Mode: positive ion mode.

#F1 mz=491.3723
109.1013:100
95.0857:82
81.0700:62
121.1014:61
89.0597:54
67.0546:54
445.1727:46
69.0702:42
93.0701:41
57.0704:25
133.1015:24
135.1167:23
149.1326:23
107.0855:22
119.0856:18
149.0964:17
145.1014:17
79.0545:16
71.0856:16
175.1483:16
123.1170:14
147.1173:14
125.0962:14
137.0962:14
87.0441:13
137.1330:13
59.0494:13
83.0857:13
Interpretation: Composition C30H51O5+; not identified further. Estimated probability 0.98. Observed at 7.6 min.
Peaks:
57.0704 C4H9+
59.0494 C3H7O+
67.0546 C5H7+
69.0702 C5H9+
71.0856 C5H11+
79.0545 C6H7+
81.0700 C6H9+
83.0857 C6H11+
87.0441 C4H7O2+
93.0701 C7H9+
95.0857 C7H11+
107.0855 C8H11+
109.1013 C8H13+
119.0856 C9H11+
121.1014 C9H13+
123.1170 C9H15+
125.0962 C8H13O+
133.1015 C10H13+
135.1167 C10H15+
137.0962 C9H13O+
137.1330 C10H17+
145.1014 C11H13+
147.1173 C11H15+
149.0964 C10H13O+
149.1326 C11H17+
175.1483 C13H19+

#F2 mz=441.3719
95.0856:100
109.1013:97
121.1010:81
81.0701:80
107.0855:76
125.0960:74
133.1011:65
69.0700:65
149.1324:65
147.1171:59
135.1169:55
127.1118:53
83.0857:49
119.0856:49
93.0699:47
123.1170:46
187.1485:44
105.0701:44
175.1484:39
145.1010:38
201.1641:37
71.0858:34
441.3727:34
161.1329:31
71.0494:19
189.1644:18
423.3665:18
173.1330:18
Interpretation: Composition C30H49O2+; not identified further. Class: Prenol lipids. Estimated probability 1.00. Observed at 7.7 min.
Ranked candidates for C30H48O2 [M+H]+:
allobetulone, CC1(C)CCC23CCC4(C)C(CCC5C6(C)CCC(=O)C(C)(C)C6CCC54C)C2C1OC3: 0.08
Betulinaldehyde, C=C(C)C1CCC2(C=O)CCC3(C)C(CCC4C5(C)CCC(O)C(C)(C)C5CCC43C)C12: 0.04
CC1(C)CCC23CCC4(C)C(CCC5C6(C)C(=O)CCC(C)(C)C6CCC54C)C2C1OC3: 0.04
C=C(C=O)C1CCC2(C)CCC3(C)C(CCC4C5(C)CCC(O)C(C)(C)C5CCC43C)C12: 0.03
other: 0.81
Peaks:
69.0700 C5H9+
71.0494 C4H7O+
71.0858 C5H11+
81.0701 C6H9+
83.0857 C6H11+
93.0699 C7H9+
95.0856 C7H11+
105.0701 C8H9+
107.0855 C8H11+
109.1013 C8H13+
119.0856 C9H11+
121.1010 C9H13+
123.1170 C9H15+
125.0960 C8H13O+
127.1118 C8H15O+
133.1011 C10H13+
135.1169 C10H15+
145.1010 C11H13+
147.1171 C11H15+
149.1324 C11H17+
161.1329 C12H17+
173.1330 C13H17+
175.1484 C13H19+
187.1485 C14H19+
189.1644 C14H21+
201.1641 C15H21+
441.3727 C30H49O2+ precursor

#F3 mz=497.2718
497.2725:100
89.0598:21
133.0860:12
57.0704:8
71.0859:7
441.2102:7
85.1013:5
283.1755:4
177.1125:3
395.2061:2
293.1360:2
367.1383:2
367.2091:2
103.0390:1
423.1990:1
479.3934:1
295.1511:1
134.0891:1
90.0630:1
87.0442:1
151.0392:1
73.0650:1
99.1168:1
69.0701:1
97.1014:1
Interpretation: Ion C24H42NaO9+, likely [M+Na]+ of C24H42O9; structure open. Estimated probability 0.91. Observed at 7.5 min.
Peaks:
57.0704 C4H9+
71.0859 C5H11+
73.0650 C4H9O+
85.1013 C6H13+
87.0442 C4H7O2+
89.0598 C4H9O2+
103.0390 C4H7O3+
133.0860 C6H13O3+
151.0392 C8H7O3+
177.1125 C8H17O4+
283.1755 C12H27O7+
293.1360 C14H22NaO5+
295.1511 C14H24NaO5+
367.1383 C16H24NaO8+
367.2091 C18H32NaO6+
423.1990 C20H32NaO8+ (loss of C4H10O)
441.2102 C20H34NaO9+ (loss of C4H8)
497.2725 C24H42NaO9+ precursor

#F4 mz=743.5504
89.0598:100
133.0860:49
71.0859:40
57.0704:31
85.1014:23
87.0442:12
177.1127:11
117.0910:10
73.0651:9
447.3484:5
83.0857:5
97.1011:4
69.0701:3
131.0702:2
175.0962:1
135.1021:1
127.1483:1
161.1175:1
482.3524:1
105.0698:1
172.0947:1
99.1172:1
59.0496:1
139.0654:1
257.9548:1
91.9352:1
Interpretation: Ion C38H79O13+, likely [M+H]+ of C38H78O13; structure open. Class: Organooxygen compounds. Estimated probability 0.97. Observed at 7.5 min.
Ranked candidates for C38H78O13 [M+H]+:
CCCCCCCCCCCCCCOCCOCCOCCOCCOCCOCCOCCOCCOCCOCCOCCOCCO: 0.48
other: 0.52
Peaks:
57.0704 C4H9+
71.0859 C5H11+
73.0651 C4H9O+
83.0857 C6H11+
85.1014 C6H13+
87.0442 C4H7O2+
89.0598 C4H9O2+
97.1011 C7H13+
117.0910 C6H13O2+
133.0860 C6H13O3+
177.1127 C8H17O4+

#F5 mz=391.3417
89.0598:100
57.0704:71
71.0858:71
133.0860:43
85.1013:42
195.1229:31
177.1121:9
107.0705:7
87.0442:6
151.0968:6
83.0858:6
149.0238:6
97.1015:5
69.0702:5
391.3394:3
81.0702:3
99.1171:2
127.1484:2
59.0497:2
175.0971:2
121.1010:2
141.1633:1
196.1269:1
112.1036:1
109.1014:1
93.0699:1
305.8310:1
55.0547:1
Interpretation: Composition C22H47O5+; not identified further. Class: Organooxygen compounds. Estimated probability 1.00. Observed at 7.5 min.
Peaks:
57.0704 C4H9+
69.0702 C5H9+
71.0858 C5H11+
83.0858 C6H11+
85.1013 C6H13+
87.0442 C4H7O2+
97.1015 C7H13+
107.0705 C4H11O3+
151.0968 C6H15O4+
195.1229 C8H19O5+
391.3394 C22H47O5+ precursor

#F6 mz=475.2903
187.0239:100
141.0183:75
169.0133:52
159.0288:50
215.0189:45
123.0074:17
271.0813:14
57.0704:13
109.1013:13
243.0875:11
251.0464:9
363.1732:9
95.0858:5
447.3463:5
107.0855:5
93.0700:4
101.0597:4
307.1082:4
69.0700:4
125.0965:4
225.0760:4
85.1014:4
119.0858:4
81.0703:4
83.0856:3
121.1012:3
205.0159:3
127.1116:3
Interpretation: Ion C24H43O9+, likely [M+H]+ of C24H42O9; structure open. Class: Carboxylic acids and derivatives. Estimated probability 0.93. Observed at 7.5 min.
Peaks:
57.0704 C4H9+
93.0700 C7H9+
95.0858 C7H11+
101.0597 C5H9O2+
107.0855 C8H11+
109.1013 C8H13+
141.0183 C6H5O4+
159.0288 C6H7O5+
169.0133 C7H5O5+
187.0239 C7H7O6+
215.0189 C8H7O7+
243.0875 C11H15O6+

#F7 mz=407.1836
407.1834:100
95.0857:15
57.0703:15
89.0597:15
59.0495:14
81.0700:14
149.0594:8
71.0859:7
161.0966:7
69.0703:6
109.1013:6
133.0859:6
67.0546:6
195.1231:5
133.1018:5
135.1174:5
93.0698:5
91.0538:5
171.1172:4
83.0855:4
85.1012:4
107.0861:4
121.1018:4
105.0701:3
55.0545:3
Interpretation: Best formula C23H28O5 as [M+Na]+; not identified further. Observed at 7.6 min.
Peaks:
55.0545 C4H7+
57.0703 C4H9+
59.0495 C3H7O+
67.0546 C5H7+
69.0703 C5H9+
71.0859 C5H11+
81.0700 C6H9+
83.0855 C6H11+
85.1012 C6H13+
91.0538 C7H7+
93.0698 C7H9+
95.0857 C7H11+
105.0701 C8H9+
107.0861 C8H11+
109.1013 C8H13+
121.1018 C9H13+
133.1018 C10H13+
135.1174 C10H15+
149.0594 C9H9O2+
161.0966 C11H13O+
171.1172 C13H15+
195.1231 C8H19O5+
407.1834 C23H28NaO5+ precursor

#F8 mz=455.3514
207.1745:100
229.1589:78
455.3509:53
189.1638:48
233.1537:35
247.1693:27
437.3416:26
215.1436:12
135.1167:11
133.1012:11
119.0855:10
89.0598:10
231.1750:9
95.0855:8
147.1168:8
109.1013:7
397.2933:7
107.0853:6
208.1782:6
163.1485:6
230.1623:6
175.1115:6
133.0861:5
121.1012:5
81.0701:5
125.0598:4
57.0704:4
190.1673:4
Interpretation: Composition C30H47O3+; not identified further. Class: Prenol lipids. Estimated probability 1.00. Observed at 7.4 min.
Peaks:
57.0704 C4H9+
81.0701 C6H9+
95.0855 C7H11+
107.0853 C8H11+
109.1013 C8H13+
119.0855 C9H11+
121.1012 C9H13+
125.0598 C7H9O2+
133.1012 C10H13+
135.1167 C10H15+
147.1168 C11H15+
163.1485 C12H19+
175.1115 C12H15O+
189.1638 C14H21+
207.1745 C14H23O+
215.1436 C15H19O+
229.1589 C16H21O+
231.1750 C16H23O+
233.1537 C15H21O2+
247.1693 C16H23O2+
437.3416 C30H45O2+ (loss of H2O)
455.3509 C30H47O3+ precursor

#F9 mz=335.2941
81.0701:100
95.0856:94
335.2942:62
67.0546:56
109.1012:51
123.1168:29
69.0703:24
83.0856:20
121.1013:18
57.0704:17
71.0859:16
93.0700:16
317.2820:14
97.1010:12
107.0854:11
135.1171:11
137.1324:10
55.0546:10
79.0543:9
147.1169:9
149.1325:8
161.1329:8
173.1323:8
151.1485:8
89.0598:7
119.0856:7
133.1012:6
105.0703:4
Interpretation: Composition C22H39O2+; not identified further. Class: Fatty Acyls. Estimated probability 1.00. Observed at 7.5 min.
Peaks:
55.0546 C4H7+
57.0704 C4H9+
67.0546 C5H7+
69.0703 C5H9+
71.0859 C5H11+
79.0543 C6H7+
81.0701 C6H9+
83.0856 C6H11+
93.0700 C7H9+
95.0856 C7H11+
97.1010 C7H13+
107.0854 C8H11+
109.1012 C8H13+
119.0856 C9H11+
121.1013 C9H13+
123.1168 C9H15+
133.1012 C10H13+
135.1171 C10H15+
137.1324 C10H17+
147.1169 C11H15+
149.1325 C11H17+
151.1485 C11H19+
161.1329 C12H17+
173.1323 C13H17+
335.2942 C22H39O2+ precursor

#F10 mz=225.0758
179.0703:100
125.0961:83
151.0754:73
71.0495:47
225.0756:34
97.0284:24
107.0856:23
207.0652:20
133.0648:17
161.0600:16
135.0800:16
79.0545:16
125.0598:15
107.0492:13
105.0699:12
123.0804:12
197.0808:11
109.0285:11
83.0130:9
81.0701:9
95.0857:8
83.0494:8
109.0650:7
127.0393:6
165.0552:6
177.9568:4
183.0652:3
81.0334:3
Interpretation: Composition C11H13O5+; not identified further. Estimated probability 1.00. Observed at 7.7 min.
Peaks:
71.0495 C4H7O+
79.0545 C6H7+
81.0701 C6H9+
83.0130 C4H3O2+
83.0494 C5H7O+
95.0857 C7H11+
97.0284 C5H5O2+
105.0699 C8H9+
107.0492 C7H7O+
107.0856 C8H11+
109.0285 C6H5O2+
109.0650 C7H9O+
123.0804 C8H11O+
125.0598 C7H9O2+
125.0961 C8H13O+ (loss of C3O4)
127.0393 C6H7O3+ (loss of C5H6O2)
133.0648 C9H9O+ (loss of C2H4O4)
135.0800 C9H11O+ (loss of C2H2O4)
151.0754 C9H11O2+ (loss of C2H2O3)
161.0600 C10H9O2+ (loss of CH2O2 + H2O)
165.0552 C9H9O3+ (loss of C2H4O2)
179.0703 C10H11O3+ (loss of CH2O2)
197.0808 C10H13O4+ (loss of CO)
207.0652 C11H11O4+ (loss of H2O)
225.0756 C11H13O5+ precursor

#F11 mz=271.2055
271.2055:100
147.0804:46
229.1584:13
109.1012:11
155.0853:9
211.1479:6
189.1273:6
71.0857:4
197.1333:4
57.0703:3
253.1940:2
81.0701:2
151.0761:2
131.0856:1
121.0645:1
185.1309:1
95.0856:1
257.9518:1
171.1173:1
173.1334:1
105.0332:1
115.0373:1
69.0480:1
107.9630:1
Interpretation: Ion C19H27O+, likely [M+H]+ of C19H26O; structure open. Estimated probability 0.79. Observed at 7.7 min.
Ranked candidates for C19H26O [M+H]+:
CC(C)c1ccc2c(c1)C(=O)CC1C(C)CCCC21C (in silico): 0.18
1,1,4a-trimethyl-7-propan-2-yl-3,4-dihydro-2H-fluoren-9-ol, CC(C)c1ccc2c(c1)C(O)=C1C(C)(C)CCCC12C: 0.05
other: 0.77
Peaks:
57.0703 C4H9+
71.0857 C5H11+
109.1012 C8H13+
147.0804 C10H11O+
155.0853 C12H11+
189.1273 C13H17O+ (loss of C6H10)
197.1333 C15H17+ (loss of C4H10O)
211.1479 C16H19+ (loss of C3H8O)
229.1584 C16H21O+ (loss of C3H6)
271.2055 C19H27O+ precursor

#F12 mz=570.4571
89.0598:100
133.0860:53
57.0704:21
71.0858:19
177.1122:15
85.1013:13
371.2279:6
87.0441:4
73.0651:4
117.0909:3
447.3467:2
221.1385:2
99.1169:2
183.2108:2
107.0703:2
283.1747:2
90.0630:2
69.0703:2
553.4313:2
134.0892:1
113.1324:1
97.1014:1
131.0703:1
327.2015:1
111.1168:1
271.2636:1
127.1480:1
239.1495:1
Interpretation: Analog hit: Polidocanol | CCCCCCCCCCCCOCCOCCOCCOCCOCCOCCOCCOCCOCCO | [M+NH4]+ | delta -30.0106 | -CH2O. Ion C29H64NO9+, neutral C29H60O9. The formula is firmer than the structure. Observed at 7.4 min.
Peaks:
57.0704 C4H9+
69.0703 C5H9+
71.0858 C5H11+
73.0651 C4H9O+
85.1013 C6H13+
87.0441 C4H7O2+
89.0598 C4H9O2+
97.1014 C7H13+
99.1169 C7H15+
107.0703 C4H11O3+
111.1168 C8H15+
113.1324 C8H17+
117.0909 C6H13O2+
127.1480 C9H19+
131.0703 C6H11O3+
133.0860 C6H13O3+
177.1122 C8H17O4+
183.2108 C13H27+
221.1385 C10H21O5+
239.1495 C10H23O6+
271.2636 C17H35O2+
283.1747 C12H27O7+
327.2015 C14H31O8+
553.4313 C29H61O9+ (loss of NH3)

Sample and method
MS platform: Q Exactive
Method: C18 RP-UHPLC Q Exactive positive
Run type: blank
Data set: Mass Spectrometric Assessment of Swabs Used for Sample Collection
